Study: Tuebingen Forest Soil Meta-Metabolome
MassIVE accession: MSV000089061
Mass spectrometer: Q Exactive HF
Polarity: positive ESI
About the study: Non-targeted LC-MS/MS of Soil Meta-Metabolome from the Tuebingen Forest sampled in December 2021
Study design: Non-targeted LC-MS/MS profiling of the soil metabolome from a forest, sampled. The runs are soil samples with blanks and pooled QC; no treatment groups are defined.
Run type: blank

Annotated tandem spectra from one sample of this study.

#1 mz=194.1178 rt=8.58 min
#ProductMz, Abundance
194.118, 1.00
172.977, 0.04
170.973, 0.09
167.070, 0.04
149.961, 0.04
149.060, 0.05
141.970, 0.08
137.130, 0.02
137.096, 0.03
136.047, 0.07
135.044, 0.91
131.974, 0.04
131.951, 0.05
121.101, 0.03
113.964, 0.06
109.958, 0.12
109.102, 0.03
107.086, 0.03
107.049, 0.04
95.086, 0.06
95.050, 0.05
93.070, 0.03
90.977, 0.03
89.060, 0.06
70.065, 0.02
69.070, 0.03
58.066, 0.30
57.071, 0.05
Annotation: The ion is C11H16NO2+.
Fragment ions: m/z 194.118 C11H16NO2+ precursor; m/z 149.060 C9H9O2+ loss of C2H7N; m/z 135.044 C8H7O2+ loss of C3H9N; m/z 107.049 C7H7O+ loss of C4H9NO; m/z 95.086 C7H11+ loss of C4H5NO2; m/z 95.050 C6H7O+ loss of C5H9NO; m/z 58.066 C3H8N+; m/z 57.071 C4H9+

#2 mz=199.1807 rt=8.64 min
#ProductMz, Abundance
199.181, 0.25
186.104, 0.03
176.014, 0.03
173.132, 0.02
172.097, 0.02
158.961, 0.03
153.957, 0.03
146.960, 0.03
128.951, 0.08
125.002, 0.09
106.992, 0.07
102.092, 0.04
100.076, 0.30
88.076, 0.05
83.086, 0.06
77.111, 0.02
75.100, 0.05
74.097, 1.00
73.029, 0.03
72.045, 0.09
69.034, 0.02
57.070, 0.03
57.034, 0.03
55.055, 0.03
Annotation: Likely formula C11H22N2O ([M+H]+, ion C11H23N2O+).
Fragment ions: m/z 199.181 C11H23N2O+ precursor; m/z 100.076 C5H10NO+ loss of C6H13N; m/z 88.076 C4H10NO+; m/z 83.086 C6H11+; m/z 74.097 C4H12N+; m/z 72.045 C3H6NO+
Possible structures for C11H22N2O [M+H]+ (probability): 45% 3-cyclohexyl-1,1-diethylurea, CCN(CC)C(=O)NC1CCCCC1; 55% other

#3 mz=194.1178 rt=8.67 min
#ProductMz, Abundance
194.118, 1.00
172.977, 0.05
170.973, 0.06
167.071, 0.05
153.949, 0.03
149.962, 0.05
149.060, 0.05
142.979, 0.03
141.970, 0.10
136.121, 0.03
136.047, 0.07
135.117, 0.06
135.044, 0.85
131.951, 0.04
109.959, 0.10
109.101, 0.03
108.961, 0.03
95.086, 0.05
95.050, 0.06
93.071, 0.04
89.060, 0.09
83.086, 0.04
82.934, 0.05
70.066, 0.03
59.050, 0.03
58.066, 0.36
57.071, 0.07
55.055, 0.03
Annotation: Likely formula C11H15NO2 ([M+H]+, ion C11H16NO2+).
Fragment ions: m/z 194.118 C11H16NO2+ precursor; m/z 149.060 C9H9O2+ loss of C2H7N; m/z 135.117 C10H15+ loss of CHNO2; m/z 135.044 C8H7O2+ loss of C3H9N; m/z 95.086 C7H11+ loss of C4H5NO2; m/z 95.050 C6H7O+ loss of C5H9NO; m/z 93.071 C7H9+; m/z 83.086 C6H11+; m/z 58.066 C3H8N+; m/z 57.071 C4H9+

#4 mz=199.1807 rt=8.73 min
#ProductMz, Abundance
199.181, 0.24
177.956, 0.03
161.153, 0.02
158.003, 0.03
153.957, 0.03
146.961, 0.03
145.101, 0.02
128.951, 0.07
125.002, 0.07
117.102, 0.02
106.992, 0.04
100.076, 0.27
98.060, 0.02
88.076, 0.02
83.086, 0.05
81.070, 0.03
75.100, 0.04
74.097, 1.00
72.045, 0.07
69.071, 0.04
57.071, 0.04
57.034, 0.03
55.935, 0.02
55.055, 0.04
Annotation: Likely formula C11H22N2O ([M+H]+, ion C11H23N2O+). Likely class: Organic carbonic acids and derivatives.
Fragment ions: m/z 199.181 C11H23N2O+ precursor; m/z 100.076 C5H10NO+ loss of C6H13N; m/z 83.086 C6H11+; m/z 74.097 C4H12N+; m/z 72.045 C3H6NO+
Possible structures for C11H22N2O [M+H]+ (probability): 45% 3-cyclohexyl-1,1-diethylurea, CCN(CC)C(=O)NC1CCCCC1; 55% other

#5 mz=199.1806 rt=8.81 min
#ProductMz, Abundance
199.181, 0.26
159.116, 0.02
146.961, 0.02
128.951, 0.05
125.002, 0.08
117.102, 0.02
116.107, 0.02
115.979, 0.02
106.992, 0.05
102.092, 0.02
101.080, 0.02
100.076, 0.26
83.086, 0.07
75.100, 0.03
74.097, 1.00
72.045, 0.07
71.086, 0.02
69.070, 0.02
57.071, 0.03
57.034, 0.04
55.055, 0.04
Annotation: Likely formula C11H22N2O ([M+H]+, ion C11H23N2O+). Likely class: Organic carbonic acids and derivatives.
Fragment ions: m/z 199.181 C11H23N2O+ precursor; m/z 100.076 C5H10NO+ loss of C6H13N; m/z 83.086 C6H11+; m/z 74.097 C4H12N+; m/z 72.045 C3H6NO+; m/z 57.034 C3H5O+; m/z 55.055 C4H7+
Possible structures for C11H22N2O [M+H]+ (probability): 45% 3-cyclohexyl-1,1-diethylurea, CCN(CC)C(=O)NC1CCCCC1; 55% other

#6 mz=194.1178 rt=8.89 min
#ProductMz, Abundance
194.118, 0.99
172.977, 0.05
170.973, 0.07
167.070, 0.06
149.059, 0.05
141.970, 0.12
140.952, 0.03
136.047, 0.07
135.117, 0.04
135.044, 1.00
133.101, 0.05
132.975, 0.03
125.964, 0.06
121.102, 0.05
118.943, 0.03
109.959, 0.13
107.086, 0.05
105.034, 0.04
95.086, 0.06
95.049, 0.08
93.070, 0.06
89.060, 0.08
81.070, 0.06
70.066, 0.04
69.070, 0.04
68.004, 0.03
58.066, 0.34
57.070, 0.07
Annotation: The ion is C11H16NO2+.
Fragment ions: m/z 194.118 C11H16NO2+ precursor; m/z 149.059 C9H9O2+ loss of C2H7N; m/z 135.044 C8H7O2+ loss of C3H9N; m/z 133.101 C10H13+ loss of CH3NO2; m/z 121.102 C9H13+ loss of C2H3NO2; m/z 107.086 C8H11+ loss of C3H5NO2; m/z 95.086 C7H11+ loss of C4H5NO2; m/z 95.049 C6H7O+ loss of C5H9NO; m/z 93.070 C7H9+; m/z 81.070 C6H9+; m/z 70.066 C4H8N+; m/z 58.066 C3H8N+; m/z 57.070 C4H9+

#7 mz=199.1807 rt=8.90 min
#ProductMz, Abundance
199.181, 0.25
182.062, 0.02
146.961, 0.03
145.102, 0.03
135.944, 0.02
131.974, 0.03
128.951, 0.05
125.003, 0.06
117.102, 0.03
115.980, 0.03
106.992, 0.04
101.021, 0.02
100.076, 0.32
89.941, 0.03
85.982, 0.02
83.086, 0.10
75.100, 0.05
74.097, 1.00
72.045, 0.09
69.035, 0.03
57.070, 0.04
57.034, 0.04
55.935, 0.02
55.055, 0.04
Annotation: Likely formula C11H22N2O ([M+H]+, ion C11H23N2O+). Likely class: Organic carbonic acids and derivatives.
Fragment ions: m/z 199.181 C11H23N2O+ precursor; m/z 100.076 C5H10NO+ loss of C6H13N; m/z 83.086 C6H11+; m/z 74.097 C4H12N+; m/z 72.045 C3H6NO+; m/z 55.055 C4H7+
Possible structures for C11H22N2O [M+H]+ (probability): 45% 3-cyclohexyl-1,1-diethylurea, CCN(CC)C(=O)NC1CCCCC1; 55% other

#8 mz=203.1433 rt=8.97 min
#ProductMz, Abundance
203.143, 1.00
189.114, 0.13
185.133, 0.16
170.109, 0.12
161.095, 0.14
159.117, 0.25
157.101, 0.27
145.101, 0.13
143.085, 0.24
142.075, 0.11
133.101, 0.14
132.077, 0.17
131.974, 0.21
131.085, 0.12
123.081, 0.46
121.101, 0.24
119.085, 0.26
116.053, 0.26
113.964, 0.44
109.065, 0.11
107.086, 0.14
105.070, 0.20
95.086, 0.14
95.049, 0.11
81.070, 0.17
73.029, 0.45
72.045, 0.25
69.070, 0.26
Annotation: The ion is C14H19O+. Possibly formed in the source.
Fragment ions: m/z 203.143 C14H19O+ precursor; m/z 185.133 C14H17+ loss of H2O; m/z 170.109 C13H14+•; m/z 159.117 C12H15+ loss of C2H4O; m/z 157.101 C12H13+ loss of C2H6O; m/z 145.101 C11H13+ loss of C3H6O; m/z 143.085 C11H11+ loss of C3H8O; m/z 133.101 C10H13+ loss of C4H6O; m/z 123.081 C8H11O+ loss of C6H8; m/z 121.101 C9H13+ loss of C5H6O; m/z 119.085 C9H11+ loss of C5H8O; m/z 109.065 C7H9O+ loss of C7H10; m/z 107.086 C8H11+ loss of C6H8O; m/z 105.070 C8H9+ loss of C6H10O; m/z 95.086 C7H11+; m/z 95.049 C6H7O+; m/z 81.070 C6H9+; m/z 69.070 C5H9+
